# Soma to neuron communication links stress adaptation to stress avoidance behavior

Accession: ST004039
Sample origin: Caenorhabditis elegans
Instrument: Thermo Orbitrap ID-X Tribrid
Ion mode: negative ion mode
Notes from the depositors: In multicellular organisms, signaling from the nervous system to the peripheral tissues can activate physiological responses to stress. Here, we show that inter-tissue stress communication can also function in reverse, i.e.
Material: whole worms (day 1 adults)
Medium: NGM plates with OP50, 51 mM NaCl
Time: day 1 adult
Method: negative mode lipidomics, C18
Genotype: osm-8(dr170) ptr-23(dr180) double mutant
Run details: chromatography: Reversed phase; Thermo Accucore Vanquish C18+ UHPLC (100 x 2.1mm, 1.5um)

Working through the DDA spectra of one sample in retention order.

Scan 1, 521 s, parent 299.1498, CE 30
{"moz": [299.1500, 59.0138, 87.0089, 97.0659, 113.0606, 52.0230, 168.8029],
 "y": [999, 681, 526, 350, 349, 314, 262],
 "annotation": ["precursor", "C2H3O2-", "C3H3O3-", "C6H9O-", "C6H9O2-", "", ""]}
The ion is C15H23O6-.

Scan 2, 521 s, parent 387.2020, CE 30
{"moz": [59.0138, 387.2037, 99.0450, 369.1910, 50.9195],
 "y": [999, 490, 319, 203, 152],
 "annotation": ["C2H3O2-", "precursor", "C5H7O2-", "C19H29O7-", ""]}
The ion is C19H31O8-.

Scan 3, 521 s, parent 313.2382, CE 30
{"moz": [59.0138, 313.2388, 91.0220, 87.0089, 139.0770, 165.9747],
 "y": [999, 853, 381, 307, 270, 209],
 "annotation": ["C2H3O2-", "precursor", "", "C3H3O3-", "C8H11O2-", ""]}
The ion is C18H33O4-.

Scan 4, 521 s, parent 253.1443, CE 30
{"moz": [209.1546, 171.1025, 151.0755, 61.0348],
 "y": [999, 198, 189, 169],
 "annotation": ["C13H21O2-", "C9H15O3-", "C9H11O2-", ""]}
The ion is C14H21O4-.
Chance of each structure for C14H22O4 [M-H]-: C=C1C(=O)OC(CCCCCCCC)C1C(=O)O 0.09; not listed 0.91

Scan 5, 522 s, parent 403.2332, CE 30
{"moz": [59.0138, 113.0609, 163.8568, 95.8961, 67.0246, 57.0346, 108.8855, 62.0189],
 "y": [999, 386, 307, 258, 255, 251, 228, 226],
 "annotation": ["C2H3O2-", "C6H9O2-", "", "", "", "C3H5O-", "", ""]}
The ion is C20H35O8-.

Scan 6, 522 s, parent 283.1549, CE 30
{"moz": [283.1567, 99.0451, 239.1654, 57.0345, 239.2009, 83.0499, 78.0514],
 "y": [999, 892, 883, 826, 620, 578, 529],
 "annotation": ["precursor", "C5H7O2-", "C14H23O3-", "C3H5O-", "", "C5H7O-", ""]}
The ion is C15H23O5-.

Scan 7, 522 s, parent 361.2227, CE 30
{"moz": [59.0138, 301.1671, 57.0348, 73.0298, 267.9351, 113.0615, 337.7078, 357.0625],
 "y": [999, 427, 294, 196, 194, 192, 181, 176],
 "annotation": ["C2H3O2-", "", "C3H5O-", "C3H5O2-", "", "C6H9O2-", "", ""]}
The ion is C18H33O7-.

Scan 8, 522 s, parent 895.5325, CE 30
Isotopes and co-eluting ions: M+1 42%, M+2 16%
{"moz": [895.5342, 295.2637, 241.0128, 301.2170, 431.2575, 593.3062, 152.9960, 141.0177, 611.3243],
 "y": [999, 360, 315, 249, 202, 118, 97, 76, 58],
 "annotation": ["precursor", "C19H35O2-", "C6H10O8P-", "C20H29O2-", "C22H40O6P-", "", "C3H6O5P-", "", ""]}
Head-group and chain ions give phosphatidylinositol: PI 19:1_20:5, C48H81O13P, [M-H]-.

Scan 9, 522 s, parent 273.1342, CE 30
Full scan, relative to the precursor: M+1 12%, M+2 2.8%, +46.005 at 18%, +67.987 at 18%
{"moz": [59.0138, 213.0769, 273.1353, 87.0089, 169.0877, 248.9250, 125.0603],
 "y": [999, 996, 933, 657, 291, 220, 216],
 "annotation": ["C2H3O2-", "C10H13O5-", "precursor", "C3H3O3-", "C9H13O3-", "", "C7H9O2-"]}
The ion is C13H21O6-.

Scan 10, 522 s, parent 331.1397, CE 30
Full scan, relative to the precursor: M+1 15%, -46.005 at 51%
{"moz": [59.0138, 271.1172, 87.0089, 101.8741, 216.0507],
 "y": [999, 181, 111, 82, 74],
 "annotation": ["C2H3O2-", "", "C3H3O3-", "", ""]}
The ion is C15H23O8-.

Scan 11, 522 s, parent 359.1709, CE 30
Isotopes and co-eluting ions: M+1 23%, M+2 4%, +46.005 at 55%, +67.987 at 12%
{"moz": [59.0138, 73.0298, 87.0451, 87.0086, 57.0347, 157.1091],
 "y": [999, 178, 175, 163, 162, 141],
 "annotation": ["C2H3O2-", "C3H5O2-", "C4H7O2-", "C3H3O3-", "C3H5O-", ""]}
The ion is C17H27O8-.

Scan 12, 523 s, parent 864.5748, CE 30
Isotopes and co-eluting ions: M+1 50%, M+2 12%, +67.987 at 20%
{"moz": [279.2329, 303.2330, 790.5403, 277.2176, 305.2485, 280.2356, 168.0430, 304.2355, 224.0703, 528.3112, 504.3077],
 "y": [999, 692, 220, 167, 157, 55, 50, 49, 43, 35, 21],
 "annotation": ["C18H31O2-", "C20H31O2-", "C45H77NO8P-", "C18H29O2-", "C20H33O2-", "", "C4H11NO4P-", "", "", "", ""]}
Head-group and chain ions give phosphatidylcholine: PC 18:2_20:4, C46H80NO8P, [M+CH3COO]-.

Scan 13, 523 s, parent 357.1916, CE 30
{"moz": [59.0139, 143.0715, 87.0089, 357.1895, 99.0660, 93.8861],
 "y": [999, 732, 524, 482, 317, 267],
 "annotation": ["C2H3O2-", "C7H11O3-", "C3H3O3-", "precursor", "", ""]}
The ion is C18H29O7-.

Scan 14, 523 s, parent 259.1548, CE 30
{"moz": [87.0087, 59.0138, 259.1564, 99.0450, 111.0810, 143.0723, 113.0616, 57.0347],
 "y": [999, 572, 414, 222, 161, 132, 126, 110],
 "annotation": ["C3H3O3-", "C2H3O2-", "precursor", "C5H7O2-", "C7H11O-", "C7H11O3-", "C6H9O2-", "C3H5O-"]}
The ion is C13H23O5-.

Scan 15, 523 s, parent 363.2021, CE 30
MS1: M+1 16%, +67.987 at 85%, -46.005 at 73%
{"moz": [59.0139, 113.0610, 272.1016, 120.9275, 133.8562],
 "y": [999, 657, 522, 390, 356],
 "annotation": ["C2H3O2-", "C6H9O2-", "", "", ""]}
The ion is C17H31O8-.

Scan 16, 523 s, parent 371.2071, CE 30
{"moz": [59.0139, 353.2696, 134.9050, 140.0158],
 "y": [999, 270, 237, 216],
 "annotation": ["C2H3O2-", "", "", ""]}
The ion is C19H31O7-.

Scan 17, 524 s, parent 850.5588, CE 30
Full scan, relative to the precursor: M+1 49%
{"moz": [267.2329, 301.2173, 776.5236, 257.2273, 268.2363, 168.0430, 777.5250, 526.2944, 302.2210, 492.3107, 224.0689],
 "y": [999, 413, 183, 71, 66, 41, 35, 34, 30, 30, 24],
 "annotation": ["C17H31O2-", "C20H29O2-", "C44H75NO8P-", "C19H29-", "", "C4H11NO4P-", "", "", "", "", ""]}
PC 17:1_20:5, C45H78NO8P, [M+CH3COO]-; phosphatidylcholine by its class-specific fragments.

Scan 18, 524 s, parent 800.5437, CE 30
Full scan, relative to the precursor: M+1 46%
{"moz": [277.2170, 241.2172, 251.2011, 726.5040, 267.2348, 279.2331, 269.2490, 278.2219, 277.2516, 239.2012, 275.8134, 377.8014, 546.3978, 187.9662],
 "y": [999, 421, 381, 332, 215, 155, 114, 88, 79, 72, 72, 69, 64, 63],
 "annotation": ["C18H29O2-", "C15H29O2-", "C16H27O2-", "", "", "C18H31O2-", "C17H33O2-", "", "", "C15H27O2-", "", "", "", ""]}
PC 15:0_18:3, C41H76NO8P, [M+CH3COO]-; phosphatidylcholine by its class-specific fragments.

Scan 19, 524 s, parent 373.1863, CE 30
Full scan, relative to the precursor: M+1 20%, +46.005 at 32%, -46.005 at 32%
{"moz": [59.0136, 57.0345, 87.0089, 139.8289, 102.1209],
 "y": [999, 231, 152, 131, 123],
 "annotation": ["C2H3O2-", "C3H5O-", "C3H3O3-", "", ""]}
The ion is C18H29O8-.

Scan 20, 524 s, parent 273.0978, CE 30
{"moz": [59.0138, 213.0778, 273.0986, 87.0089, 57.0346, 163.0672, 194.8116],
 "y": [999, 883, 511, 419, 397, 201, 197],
 "annotation": ["C2H3O2-", "C10H13O5-", "precursor", "C3H3O3-", "C3H5O-", "", ""]}
The ion is C12H17O7-.

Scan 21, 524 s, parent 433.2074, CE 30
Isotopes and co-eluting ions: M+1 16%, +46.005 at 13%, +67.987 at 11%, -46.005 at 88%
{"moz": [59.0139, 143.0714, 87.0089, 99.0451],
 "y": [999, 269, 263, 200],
 "annotation": ["C2H3O2-", "C7H11O3-", "C3H3O3-", "C5H7O2-"]}
The ion is C20H33O10-.

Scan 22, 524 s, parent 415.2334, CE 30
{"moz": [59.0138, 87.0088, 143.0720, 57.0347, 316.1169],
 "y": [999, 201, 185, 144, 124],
 "annotation": ["C2H3O2-", "C3H3O3-", "C7H11O3-", "C3H5O-", "C14H20O8-•"]}
The ion is C21H35O8-.

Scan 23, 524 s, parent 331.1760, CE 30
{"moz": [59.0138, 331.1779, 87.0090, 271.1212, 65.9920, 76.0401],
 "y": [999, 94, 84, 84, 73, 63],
 "annotation": ["C2H3O2-", "precursor", "C3H3O3-", "", "", ""]}
The ion is C16H27O7-.

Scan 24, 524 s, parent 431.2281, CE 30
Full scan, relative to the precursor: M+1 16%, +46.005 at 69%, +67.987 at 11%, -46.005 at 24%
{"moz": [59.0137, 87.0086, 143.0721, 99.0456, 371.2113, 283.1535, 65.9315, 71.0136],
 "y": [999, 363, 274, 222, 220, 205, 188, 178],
 "annotation": ["C2H3O2-", "C3H3O3-", "C7H11O3-", "C5H7O2-", "", "", "", "C3H3O2-"]}
The ion is C21H35O9-.

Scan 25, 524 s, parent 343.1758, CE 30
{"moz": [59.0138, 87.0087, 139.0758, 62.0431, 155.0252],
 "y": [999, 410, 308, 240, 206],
 "annotation": ["C2H3O2-", "C3H3O3-", "C8H11O2-", "", ""]}
The ion is C17H27O7-.

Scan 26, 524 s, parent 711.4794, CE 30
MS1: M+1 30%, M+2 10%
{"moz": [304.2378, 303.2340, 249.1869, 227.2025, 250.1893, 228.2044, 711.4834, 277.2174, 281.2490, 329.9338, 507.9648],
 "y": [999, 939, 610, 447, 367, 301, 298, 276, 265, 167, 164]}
Unknown.

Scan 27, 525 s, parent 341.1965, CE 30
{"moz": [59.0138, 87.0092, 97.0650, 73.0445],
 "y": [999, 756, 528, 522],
 "annotation": ["C2H3O2-", "C3H3O3-", "C6H9O-", ""]}
The ion is C18H29O6-.

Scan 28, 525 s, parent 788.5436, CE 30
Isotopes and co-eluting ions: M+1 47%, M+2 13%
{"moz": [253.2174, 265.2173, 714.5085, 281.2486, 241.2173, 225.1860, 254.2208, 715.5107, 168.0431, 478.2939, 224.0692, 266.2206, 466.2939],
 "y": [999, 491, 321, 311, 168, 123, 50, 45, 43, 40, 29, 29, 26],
 "annotation": ["C16H29O2-", "C17H29O2-", "C39H73NO8P-", "C18H33O2-", "C15H29O2-", "C14H25O2-", "", "", "C4H11NO4P-", "", "", "", ""]}
Level 3: PC 16:1_16:1 | C40H76NO8P | [M+CH3COO]-.

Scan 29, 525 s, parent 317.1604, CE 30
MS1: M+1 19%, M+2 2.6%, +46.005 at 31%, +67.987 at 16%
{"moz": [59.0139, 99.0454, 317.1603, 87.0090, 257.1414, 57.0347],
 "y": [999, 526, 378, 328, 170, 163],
 "annotation": ["C2H3O2-", "C5H7O2-", "precursor", "C3H3O3-", "", "C3H5O-"]}
The ion is C15H25O7-.

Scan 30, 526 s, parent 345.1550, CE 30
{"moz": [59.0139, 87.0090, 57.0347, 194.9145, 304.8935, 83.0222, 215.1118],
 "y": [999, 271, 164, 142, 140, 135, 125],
 "annotation": ["C2H3O2-", "C3H3O3-", "C3H5O-", "", "", "", ""]}
The ion is C16H25O8-.
